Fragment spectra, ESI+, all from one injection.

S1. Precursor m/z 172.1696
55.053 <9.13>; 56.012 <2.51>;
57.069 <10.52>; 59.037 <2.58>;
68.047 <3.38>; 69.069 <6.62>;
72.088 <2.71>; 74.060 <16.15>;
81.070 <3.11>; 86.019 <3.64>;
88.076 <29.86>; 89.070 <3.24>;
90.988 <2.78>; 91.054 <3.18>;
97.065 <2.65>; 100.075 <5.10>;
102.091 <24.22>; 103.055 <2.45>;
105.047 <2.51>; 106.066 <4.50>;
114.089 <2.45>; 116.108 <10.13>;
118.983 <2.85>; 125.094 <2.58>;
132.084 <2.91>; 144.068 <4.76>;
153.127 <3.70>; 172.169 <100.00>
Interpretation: C10H22NO+; most likely C10H21NO as [M+H]+. No structure assigned. RT = 13.5 min.
Peak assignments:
- 172.169: precursor
- 116.108: C6H14NO+ (loss of C4H8)
- 102.091: C5H12NO+ (loss of C5H10)
- 88.076: C4H10NO+ (loss of C6H12)
- 81.070: C6H9+ (loss of C4H13NO)
- 74.060: C3H8NO+ (loss of C7H14)
- 69.069: C5H9+
- 57.069: C4H9+
- 55.053: C4H7+
Candidates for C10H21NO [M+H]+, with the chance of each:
- Decanamide, CCCCCCCCCC(N)=O (38%)
- not listed (62%)

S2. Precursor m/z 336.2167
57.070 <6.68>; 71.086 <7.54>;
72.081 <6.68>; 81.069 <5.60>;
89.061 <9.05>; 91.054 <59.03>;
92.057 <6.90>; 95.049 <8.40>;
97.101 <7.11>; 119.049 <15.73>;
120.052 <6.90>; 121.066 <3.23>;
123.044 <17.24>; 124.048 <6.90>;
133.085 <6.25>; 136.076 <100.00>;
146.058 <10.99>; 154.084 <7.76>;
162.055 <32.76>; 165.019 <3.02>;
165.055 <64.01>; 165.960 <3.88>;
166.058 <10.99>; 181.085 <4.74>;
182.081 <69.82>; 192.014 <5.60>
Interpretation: Tentative: C10:0 N-Acyl Tyrosine (C19H29NO4, [M+H]+), CCCCCCCCCC(=O)NC(Cc1ccc(O)cc1)C(=O)O, or a close isomer. Class: Organic acids and derivatives > Carboxylic acids and derivatives. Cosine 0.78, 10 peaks. RT = 13.7 min.
Peak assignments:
- 182.081: C9H12NO3+
- 165.055: C9H9O3+
- 136.076: C8H10NO+
- 123.044: C7H7O2+
- 121.066: C8H9O+
- 119.049: C8H7O+
- 95.049: C6H7O+
- 91.054: C7H7+
- 81.069: C6H9+
- 71.086: C5H11+
- 57.070: C4H9+

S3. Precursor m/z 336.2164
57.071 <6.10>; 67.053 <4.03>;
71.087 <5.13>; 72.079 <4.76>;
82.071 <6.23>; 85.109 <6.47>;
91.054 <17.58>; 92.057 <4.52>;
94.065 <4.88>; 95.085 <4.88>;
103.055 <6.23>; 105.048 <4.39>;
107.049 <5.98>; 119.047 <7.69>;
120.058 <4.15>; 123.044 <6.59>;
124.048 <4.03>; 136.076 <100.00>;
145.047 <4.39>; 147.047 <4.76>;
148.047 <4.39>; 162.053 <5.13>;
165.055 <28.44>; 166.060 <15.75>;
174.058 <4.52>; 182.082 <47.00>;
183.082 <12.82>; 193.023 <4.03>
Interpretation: Level 3: C19H29NO4 | [M+H]+ | C10:0 N-Acyl Tyrosine or isomer | CCCCCCCCCC(=O)NC(Cc1ccc(O)cc1)C(=O)O. Belongs to Organic acids and derivatives > Carboxylic acids and derivatives. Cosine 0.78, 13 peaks. RT = 13.7 min.
Peak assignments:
- 182.082: C9H12NO3+
- 165.055: C9H9O3+
- 136.076: C8H10NO+
- 123.044: C7H7O2+
- 95.085: C7H11+
- 91.054: C7H7+

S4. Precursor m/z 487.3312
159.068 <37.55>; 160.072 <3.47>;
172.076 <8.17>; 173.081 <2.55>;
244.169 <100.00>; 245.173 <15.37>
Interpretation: Composition C32H43N2O2+; not identified further. Likely class: Quinolines and derivatives. RT = 13.1 min.
Peak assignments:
- 244.169: C16H22NO+
- 172.076: C11H10NO+
- 159.068: C10H9NO+•

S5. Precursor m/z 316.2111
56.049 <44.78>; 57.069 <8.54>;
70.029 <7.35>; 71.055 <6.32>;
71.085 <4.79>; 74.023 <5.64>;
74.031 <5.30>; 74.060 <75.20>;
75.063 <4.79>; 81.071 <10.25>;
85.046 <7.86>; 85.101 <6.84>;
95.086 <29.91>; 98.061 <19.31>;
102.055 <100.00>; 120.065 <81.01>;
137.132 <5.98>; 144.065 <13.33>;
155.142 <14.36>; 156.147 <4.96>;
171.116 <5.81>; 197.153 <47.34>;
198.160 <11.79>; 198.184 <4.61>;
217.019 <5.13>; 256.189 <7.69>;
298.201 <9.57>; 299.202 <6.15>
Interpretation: C16H29NO5, [M+H]+, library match (level 2). SMILES CCCCCCCCCC(=O)CC(=O)NC(CCO)C(=O)O. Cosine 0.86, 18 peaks. RT = 13.1 min.
Peak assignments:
- 298.201: C16H28NO4+ (loss of H2O)
- 197.153: C12H21O2+ (piece *C(=O)CC(=O)CCCCCCCCC)
- 155.142: C10H19O+ (piece *C(=O)CCCCCCCCC)
- 144.065: C6H10NO3+
- 137.132: C10H17+
- 120.065: C4H10NO3+ (piece *NC(CCO)C(=O)O)
- 102.055: C4H8NO2+
- 95.086: C7H11+
- 85.101: C6H13+ (piece *CCCCCC)
- 81.071: C6H9+
- 74.060: C3H8NO+
- 74.023: C2H4NO2+
- 71.085: C5H11+ (piece *CCCCC)
- 70.029: C3H4NO+
- 56.049: C3H6N+

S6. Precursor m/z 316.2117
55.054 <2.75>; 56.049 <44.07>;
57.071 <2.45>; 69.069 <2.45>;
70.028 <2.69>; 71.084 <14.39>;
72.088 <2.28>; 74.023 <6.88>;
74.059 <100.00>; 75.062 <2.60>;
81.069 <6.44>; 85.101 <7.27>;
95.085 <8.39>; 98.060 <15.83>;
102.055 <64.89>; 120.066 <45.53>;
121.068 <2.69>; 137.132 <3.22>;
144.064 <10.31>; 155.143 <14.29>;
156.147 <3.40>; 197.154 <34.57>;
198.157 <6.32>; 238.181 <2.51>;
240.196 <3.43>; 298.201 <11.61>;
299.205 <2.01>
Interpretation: [M+H]+ of C16H29NO5; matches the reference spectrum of CCCCCCCCCC(=O)CC(=O)NC(CCO)C(=O)O. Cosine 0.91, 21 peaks. RT = 13.1 min.
Peak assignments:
- 298.201: C16H28NO4+ (loss of H2O)
- 240.196: C14H26NO2+ (loss of C2H4O3)
- 238.181: C14H24NO2+ (loss of C2H6O3)
- 197.154: C12H21O2+ (piece *C(=O)CC(=O)CCCCCCCCC)
- 155.143: C10H19O+ (piece *C(=O)CCCCCCCCC)
- 137.132: C10H17+
- 120.066: C4H10NO3+ (piece *NC(CCO)C(=O)O)
- 102.055: C4H8NO2+
- 98.060: C5H8NO+
- 85.101: C6H13+ (piece *CCCCCC)
- 74.059: C3H8NO+
- 70.028: C3H4NO+
- 57.071: C4H9+ (piece *CCCC)
- 56.049: C3H6N+

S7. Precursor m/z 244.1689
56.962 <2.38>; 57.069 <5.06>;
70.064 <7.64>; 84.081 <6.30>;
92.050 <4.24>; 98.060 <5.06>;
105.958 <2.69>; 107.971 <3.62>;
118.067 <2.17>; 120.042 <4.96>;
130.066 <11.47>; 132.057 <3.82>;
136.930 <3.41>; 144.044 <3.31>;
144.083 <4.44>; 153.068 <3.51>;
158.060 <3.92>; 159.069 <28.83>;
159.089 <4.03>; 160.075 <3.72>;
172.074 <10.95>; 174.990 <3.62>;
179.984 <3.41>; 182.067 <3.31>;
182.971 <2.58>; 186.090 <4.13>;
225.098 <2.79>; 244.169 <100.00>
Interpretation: C16H22NO+; most likely C16H21NO as [M+H]+. No structure assigned. Likely class: Quinolines and derivatives. RT = 13.7 min.
Peak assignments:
- 244.169: precursor
- 159.069: C10H9NO+•
- 158.060: C10H8NO+ (loss of C6H14)
- 144.044: C9H6NO+
- 132.057: C9H8O+•
- 130.066: C9H8N+
- 98.060: C5H8NO+
- 92.050: C6H6N+
- 84.081: C5H10N+
- 70.064: C4H8N+
- 57.069: C4H9+
Candidates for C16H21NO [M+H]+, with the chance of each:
- HHQ, CCCCCCCc1cc(=O)c2ccccc2[nH]1 (20%)
- 2-(5-methylhexyl)-1H-quinolin-4-one, CC(C)CCCCc1cc(=O)c2ccccc2[nH]1 (4%)
- not listed (76%)

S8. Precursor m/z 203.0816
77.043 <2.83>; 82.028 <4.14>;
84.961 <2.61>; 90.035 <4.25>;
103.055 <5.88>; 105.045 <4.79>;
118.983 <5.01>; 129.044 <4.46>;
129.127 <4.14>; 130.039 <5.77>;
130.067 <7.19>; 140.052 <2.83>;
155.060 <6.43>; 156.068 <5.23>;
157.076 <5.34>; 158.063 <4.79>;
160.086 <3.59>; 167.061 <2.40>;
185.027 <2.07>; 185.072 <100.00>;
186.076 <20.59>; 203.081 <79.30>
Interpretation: Putatively Vasicinone (C11H10N2O2, [M+H]+): n12c(nc3ccccc3c1=O)C(O)CC2. Compound class: Organoheterocyclic compounds / Diazanaphthalenes. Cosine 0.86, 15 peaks. RT = 14.0 min.
Peak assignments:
- 203.081: precursor
- 185.072: C11H9N2O+ (loss of H2O)
- 167.061: C11H7N2+ (loss of 2 H2O)
- 157.076: C10H9N2+ (loss of CH2O2)
- 155.060: C10H7N2+ (loss of CH4O2)
- 129.044: C8H5N2+ (loss of C3H6O2)
- 105.045: C6H5N2+ (loss of C5H6O2)
- 103.055: C8H7+
- 82.028: C4H4NO+

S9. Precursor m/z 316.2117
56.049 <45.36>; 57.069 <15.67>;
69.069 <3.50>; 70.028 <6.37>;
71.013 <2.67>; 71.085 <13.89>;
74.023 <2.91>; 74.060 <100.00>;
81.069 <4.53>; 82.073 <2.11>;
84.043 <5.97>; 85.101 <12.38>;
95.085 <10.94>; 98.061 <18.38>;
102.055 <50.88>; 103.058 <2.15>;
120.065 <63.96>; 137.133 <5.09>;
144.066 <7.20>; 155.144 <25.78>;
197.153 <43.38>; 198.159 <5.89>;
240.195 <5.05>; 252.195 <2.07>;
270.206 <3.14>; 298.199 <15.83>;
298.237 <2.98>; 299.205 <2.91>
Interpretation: Level 2: C16H29NO5 | [M+H]+ | CCCCCCCCCC(=O)CC(=O)NC(CCO)C(=O)O. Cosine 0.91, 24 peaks. RT = 13.1 min.
Peak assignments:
- 270.206: C15H28NO3+ (loss of CH2O2)
- 252.195: C15H26NO2+ (loss of CH2O2 + H2O)
- 240.195: C14H26NO2+ (loss of C2H4O3)
- 197.153: C12H21O2+ (piece *C(=O)CC(=O)CCCCCCCCC)
- 155.144: C10H19O+ (piece *C(=O)CCCCCCCCC)
- 144.066: C6H10NO3+
- 137.133: C10H17+
- 120.065: C4H10NO3+ (piece *NC(CCO)C(=O)O)
- 102.055: C4H8NO2+
- 98.061: C5H8NO+
- 95.085: C7H11+
- 85.101: C6H13+ (piece *CCCCCC)
- 74.060: C3H8NO+
- 74.023: C2H4NO2+
- 71.085: C5H11+ (piece *CCCCC)
- 71.013: C3H3O2+
- 70.028: C3H4NO+
- 69.069: C5H9+
- 57.069: C4H9+ (piece *CCCC)
- 56.049: C3H6N+

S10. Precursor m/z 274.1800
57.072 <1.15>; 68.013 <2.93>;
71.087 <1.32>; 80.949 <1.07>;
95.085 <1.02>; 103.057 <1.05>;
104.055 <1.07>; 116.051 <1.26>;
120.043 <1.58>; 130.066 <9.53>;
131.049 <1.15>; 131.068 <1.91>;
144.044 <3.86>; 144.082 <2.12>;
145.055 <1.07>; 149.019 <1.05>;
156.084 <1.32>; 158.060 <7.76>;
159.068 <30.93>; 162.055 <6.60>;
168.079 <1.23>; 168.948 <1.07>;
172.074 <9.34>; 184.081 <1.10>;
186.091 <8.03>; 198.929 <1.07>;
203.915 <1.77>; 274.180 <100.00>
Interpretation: C17H24NO2+; most likely C17H23NO2 as [M+H]+. No structure assigned. Likely class: Quinolines and derivatives. RT = 13.9 min.
Peak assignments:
- 274.180: precursor
- 186.091: C12H12NO+ (loss of C5H12O)
- 162.055: C9H8NO2+
- 159.068: C10H9NO+•
- 158.060: C10H8NO+
- 144.044: C9H6NO+
- 130.066: C9H8N+
- 68.013: C3H2NO+
Candidates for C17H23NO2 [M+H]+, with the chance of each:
- 2-n-octyl-4-hydroxyquinoline N-oxide, CCCCCCCCc1cc(O)c2ccccc2[n+]1[O-] (23%)
- 2-heptyl-1-methoxy-4(1H)-quinolinone, CCCCCCCc1cc(=O)c2ccccc2n1OC (3%)
- not listed (74%)

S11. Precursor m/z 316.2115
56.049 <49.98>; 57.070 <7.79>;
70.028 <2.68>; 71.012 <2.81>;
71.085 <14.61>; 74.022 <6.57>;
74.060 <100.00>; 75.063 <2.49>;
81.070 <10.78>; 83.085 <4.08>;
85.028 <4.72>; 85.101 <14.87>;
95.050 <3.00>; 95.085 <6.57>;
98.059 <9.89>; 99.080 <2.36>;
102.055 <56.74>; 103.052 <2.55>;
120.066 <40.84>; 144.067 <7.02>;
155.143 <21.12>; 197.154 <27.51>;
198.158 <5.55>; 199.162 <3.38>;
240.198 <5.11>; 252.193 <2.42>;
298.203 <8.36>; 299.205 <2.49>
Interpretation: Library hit: CCCCCCCCCC(=O)CC(=O)NC(CCO)C(=O)O; C16H29NO5; [M+H]+. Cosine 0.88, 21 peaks. RT = 13.1 min.
Peak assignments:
- 197.154: C12H21O2+ (piece *C(=O)CC(=O)CCCCCCCCC)
- 155.143: C10H19O+ (piece *C(=O)CCCCCCCCC)
- 120.066: C4H10NO3+ (piece *NC(CCO)C(=O)O)
- 102.055: C4H8NO2+
- 98.059: C5H8NO+
- 95.085: C7H11+
- 85.101: C6H13+ (piece *CCCCCC)
- 81.070: C6H9+
- 74.060: C3H8NO+
- 71.085: C5H11+ (piece *CCCCC)
- 71.012: C3H3O2+
- 70.028: C3H4NO+
- 57.070: C4H9+ (piece *CCCC)
- 56.049: C3H6N+

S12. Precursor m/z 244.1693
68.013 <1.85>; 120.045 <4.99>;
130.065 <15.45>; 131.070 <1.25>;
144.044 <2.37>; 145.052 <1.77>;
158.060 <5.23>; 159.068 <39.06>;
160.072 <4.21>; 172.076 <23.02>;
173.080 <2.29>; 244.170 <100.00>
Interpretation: Putatively HHQ (C16H21NO, [M+H]+): CCCCCCCc1cc(=O)c2ccccc2[nH]1. Class: Organoheterocyclic compounds > Quinolines and derivatives. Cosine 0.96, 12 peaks. RT = 13.1 min.
Peak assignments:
- 244.170: precursor
- 172.076: C11H10NO+ (piece *CCc1cc(=O)c2ccccc2[nH]1)
- 159.068: C10H9NO+•
- 158.060: C10H8NO+ (piece *Cc1cc(=O)c2ccccc2[nH]1)
- 144.044: C9H6NO+ (piece *c1cc(=O)c2ccccc2[nH]1)
- 130.065: C9H8N+
- 120.045: C7H6NO+
- 68.013: C3H2NO+

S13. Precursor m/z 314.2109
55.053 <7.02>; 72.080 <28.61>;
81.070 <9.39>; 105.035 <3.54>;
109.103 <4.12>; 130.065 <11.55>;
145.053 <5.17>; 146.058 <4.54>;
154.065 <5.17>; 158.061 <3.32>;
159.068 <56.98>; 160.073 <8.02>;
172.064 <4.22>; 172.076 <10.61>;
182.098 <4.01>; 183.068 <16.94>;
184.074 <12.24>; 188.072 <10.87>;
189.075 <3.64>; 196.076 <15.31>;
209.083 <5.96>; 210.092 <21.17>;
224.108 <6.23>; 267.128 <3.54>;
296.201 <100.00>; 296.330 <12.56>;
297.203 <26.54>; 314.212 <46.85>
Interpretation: C20H28NO2+; most likely C20H27NO2 as [M+H]+. No structure assigned. Likely class: Quinolines and derivatives. RT = 13.7 min.
Peak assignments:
- 314.212: precursor
- 296.201: C20H26NO+ (loss of H2O)
- 183.068: C12H9NO+•
- 172.076: C11H10NO+
- 159.068: C10H9NO+•
- 154.065: C11H8N+
- 130.065: C9H8N+
- 81.070: C6H9+
- 72.080: C4H10N+
- 55.053: C4H7+

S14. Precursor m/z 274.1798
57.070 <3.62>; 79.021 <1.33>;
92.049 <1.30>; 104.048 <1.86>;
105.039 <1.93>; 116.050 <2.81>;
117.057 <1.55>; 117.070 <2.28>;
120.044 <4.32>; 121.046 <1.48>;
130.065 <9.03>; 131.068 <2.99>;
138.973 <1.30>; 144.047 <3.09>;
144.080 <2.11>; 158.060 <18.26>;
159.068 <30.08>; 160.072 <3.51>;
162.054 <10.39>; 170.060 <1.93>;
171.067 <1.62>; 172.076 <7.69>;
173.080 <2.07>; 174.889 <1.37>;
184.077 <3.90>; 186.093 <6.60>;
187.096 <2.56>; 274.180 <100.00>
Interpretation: C17H24NO2+; most likely C17H23NO2 as [M+H]+. No structure assigned. Likely class: Quinolines and derivatives. RT = 14.0 min.
Peak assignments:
- 274.180: precursor
- 172.076: C11H10NO+
- 162.054: C9H8NO2+
- 159.068: C10H9NO+•
- 158.060: C10H8NO+
- 144.080: C10H10N+
- 130.065: C9H8N+
- 120.044: C7H6NO+
- 117.070: C9H9+
- 116.050: C8H6N+
- 92.049: C6H6N+
- 57.070: C4H9+
Candidates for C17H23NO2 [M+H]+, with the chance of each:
- 2-n-octyl-4-hydroxyquinoline N-oxide, CCCCCCCCc1cc(O)c2ccccc2[n+]1[O-] (23%)
- 2-heptyl-1-methoxy-4(1H)-quinolinone, CCCCCCCc1cc(=O)c2ccccc2n1OC (3%)
- not listed (74%)

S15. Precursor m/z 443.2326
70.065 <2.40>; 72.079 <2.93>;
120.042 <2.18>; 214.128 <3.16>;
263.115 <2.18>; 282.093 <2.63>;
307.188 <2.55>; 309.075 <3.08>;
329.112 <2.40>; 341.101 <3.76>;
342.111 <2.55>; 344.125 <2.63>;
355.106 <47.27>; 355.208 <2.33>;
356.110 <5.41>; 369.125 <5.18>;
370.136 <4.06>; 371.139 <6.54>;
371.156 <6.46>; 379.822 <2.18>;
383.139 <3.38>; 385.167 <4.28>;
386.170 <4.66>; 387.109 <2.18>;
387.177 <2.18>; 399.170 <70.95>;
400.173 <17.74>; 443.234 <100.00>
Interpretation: Composition C28H31N2O3+; not identified further. Likely class: Benzopyrans. RT = 13.8 min.
Peak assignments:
- 443.234: precursor
- 399.170: C25H23N2O3+ (loss of C3H8)
- 371.139: C23H19N2O3+ (loss of C5H12)

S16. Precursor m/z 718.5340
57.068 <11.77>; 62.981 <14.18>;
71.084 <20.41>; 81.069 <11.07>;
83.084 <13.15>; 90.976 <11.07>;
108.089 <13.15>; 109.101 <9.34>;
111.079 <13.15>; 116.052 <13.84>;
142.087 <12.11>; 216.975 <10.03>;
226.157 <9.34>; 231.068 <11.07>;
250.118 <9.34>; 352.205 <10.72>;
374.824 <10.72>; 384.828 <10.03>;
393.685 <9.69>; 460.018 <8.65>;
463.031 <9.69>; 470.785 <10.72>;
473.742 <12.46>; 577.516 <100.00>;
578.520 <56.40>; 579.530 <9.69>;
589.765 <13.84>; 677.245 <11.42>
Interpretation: phosphatidylethanolamine; PE 34:1; C39H76NO8P; [M+H]+. Only the total of carbons and double bonds is known. RT = 14.2 min.
Peak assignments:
- 226.157: C9H25NO3P+
- 142.087: C7H12NO2+
- 109.101: C8H13+

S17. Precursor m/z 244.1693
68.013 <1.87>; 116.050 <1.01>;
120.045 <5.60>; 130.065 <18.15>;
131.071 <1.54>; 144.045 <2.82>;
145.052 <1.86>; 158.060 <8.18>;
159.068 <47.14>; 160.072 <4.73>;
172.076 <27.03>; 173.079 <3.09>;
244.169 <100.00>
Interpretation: [M+H]+, C16H21NO, [nH]1c(CCCCCCC)cc(=O)c2ccccc12, HHQ [level 2]. Class: Quinolines and derivatives. RT = 13.1 min.
Peak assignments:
- 244.169: precursor
- 172.076: C11H10NO+ (piece *CCc1cc(=O)c2ccccc2[nH]1)
- 159.068: C10H9NO+•
- 158.060: C10H8NO+ (piece *Cc1cc(=O)c2ccccc2[nH]1)
- 144.045: C9H6NO+ (piece *c1cc(=O)c2ccccc2[nH]1)
- 130.065: C9H8N+
- 120.045: C7H6NO+
- 116.050: C8H6N+
- 68.013: C3H2NO+

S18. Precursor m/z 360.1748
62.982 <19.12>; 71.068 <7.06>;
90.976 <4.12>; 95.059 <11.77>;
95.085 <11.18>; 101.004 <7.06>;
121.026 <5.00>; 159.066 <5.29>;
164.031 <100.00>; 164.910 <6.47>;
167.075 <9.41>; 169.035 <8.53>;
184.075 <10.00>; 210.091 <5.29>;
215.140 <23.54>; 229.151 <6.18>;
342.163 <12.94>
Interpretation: Unknown. RT = 13.1 min

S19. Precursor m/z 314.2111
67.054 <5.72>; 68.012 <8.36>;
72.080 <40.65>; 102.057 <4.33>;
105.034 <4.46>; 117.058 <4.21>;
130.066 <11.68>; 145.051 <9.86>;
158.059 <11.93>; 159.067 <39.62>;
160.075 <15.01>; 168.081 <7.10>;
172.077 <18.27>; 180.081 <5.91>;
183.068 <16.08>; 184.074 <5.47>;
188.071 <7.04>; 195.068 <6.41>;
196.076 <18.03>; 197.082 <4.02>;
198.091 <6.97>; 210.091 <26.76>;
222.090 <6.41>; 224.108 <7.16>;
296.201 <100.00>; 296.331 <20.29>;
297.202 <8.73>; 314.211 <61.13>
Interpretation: C20H28NO2+; most likely C20H27NO2 as [M+H]+. No structure assigned. Likely class: Quinolines and derivatives. RT = 13.7 min.
Peak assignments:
- 314.211: precursor
- 296.201: C20H26NO+ (loss of H2O)
- 198.091: C13H12NO+
- 188.071: C11H10NO2+
- 183.068: C12H9NO+•
- 168.081: C12H10N+
- 160.075: C10H10NO+
- 159.067: C10H9NO+•
- 158.059: C10H8NO+
- 130.066: C9H8N+
- 105.034: C7H5O+
- 72.080: C4H10N+
- 68.012: C3H2NO+
- 67.054: C5H7+

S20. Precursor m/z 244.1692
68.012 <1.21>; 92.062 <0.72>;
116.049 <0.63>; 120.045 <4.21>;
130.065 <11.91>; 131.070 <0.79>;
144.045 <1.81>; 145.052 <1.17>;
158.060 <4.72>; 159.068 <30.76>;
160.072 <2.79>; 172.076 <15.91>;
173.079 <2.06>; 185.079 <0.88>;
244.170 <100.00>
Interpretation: Best structure, with high confidence: HHQ, CCCCCCCc1cc(=O)c2ccccc2[nH]1 (C16H21NO, [M+H]+). Likely class: Quinolines and derivatives. RT = 13.1 min.
Peak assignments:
- 244.170: precursor
- 172.076: C11H10NO+ (piece *CCc1cc(=O)c2ccccc2[nH]1)
- 159.068: C10H9NO+•
- 158.060: C10H8NO+ (piece *Cc1cc(=O)c2ccccc2[nH]1)
- 144.045: C9H6NO+ (piece *c1cc(=O)c2ccccc2[nH]1)
- 130.065: C9H8N+
- 120.045: C7H6NO+
Candidates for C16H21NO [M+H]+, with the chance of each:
- HHQ, CCCCCCCc1cc(=O)c2ccccc2[nH]1 (96%)
- not listed (4%)

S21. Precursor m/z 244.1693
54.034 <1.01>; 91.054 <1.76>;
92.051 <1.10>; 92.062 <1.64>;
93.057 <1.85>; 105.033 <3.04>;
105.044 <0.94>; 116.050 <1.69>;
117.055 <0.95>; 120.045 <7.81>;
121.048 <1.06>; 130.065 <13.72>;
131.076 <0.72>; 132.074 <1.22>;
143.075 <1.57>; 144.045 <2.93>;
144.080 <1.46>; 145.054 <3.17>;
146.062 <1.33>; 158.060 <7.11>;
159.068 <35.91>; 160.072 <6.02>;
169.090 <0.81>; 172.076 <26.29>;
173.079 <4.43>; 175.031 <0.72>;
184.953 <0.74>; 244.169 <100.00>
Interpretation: Best structure, with high confidence: HHQ, CCCCCCCc1cc(=O)c2ccccc2[nH]1 (C16H21NO, [M+H]+). Likely class: Quinolines and derivatives. RT = 13.3 min.
Peak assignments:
- 244.169: precursor
- 172.076: C11H10NO+ (piece *CCc1cc(=O)c2ccccc2[nH]1)
- 159.068: C10H9NO+•
- 158.060: C10H8NO+ (piece *Cc1cc(=O)c2ccccc2[nH]1)
- 144.080: C10H10N+
- 144.045: C9H6NO+ (piece *c1cc(=O)c2ccccc2[nH]1)
- 130.065: C9H8N+
- 120.045: C7H6NO+
- 116.050: C8H6N+
- 105.033: C7H5O+
- 91.054: C7H7+
Candidates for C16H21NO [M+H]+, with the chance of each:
- HHQ, CCCCCCCc1cc(=O)c2ccccc2[nH]1 (94%)
- not listed (6%)

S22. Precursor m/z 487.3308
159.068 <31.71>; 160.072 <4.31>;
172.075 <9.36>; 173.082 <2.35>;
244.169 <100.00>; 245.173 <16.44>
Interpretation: Composition C32H43N2O2+; not identified further. Likely class: Quinolines and derivatives. RT = 13.1 min.
Peak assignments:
- 244.169: C16H22NO+
- 172.075: C11H10NO+
- 159.068: C10H9NO+•

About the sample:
Source: Pseudomonas aeruginosa
Acquired on: timsTOF Pro
Run details: extract: methanol; time: grown to OD600 about 2; strain: isolate ESP088; medium: LB medium; material: bacterial cell pellet; method: reversed-phase C18 LC-MS, ESI positive, timsTOF Pro
Project: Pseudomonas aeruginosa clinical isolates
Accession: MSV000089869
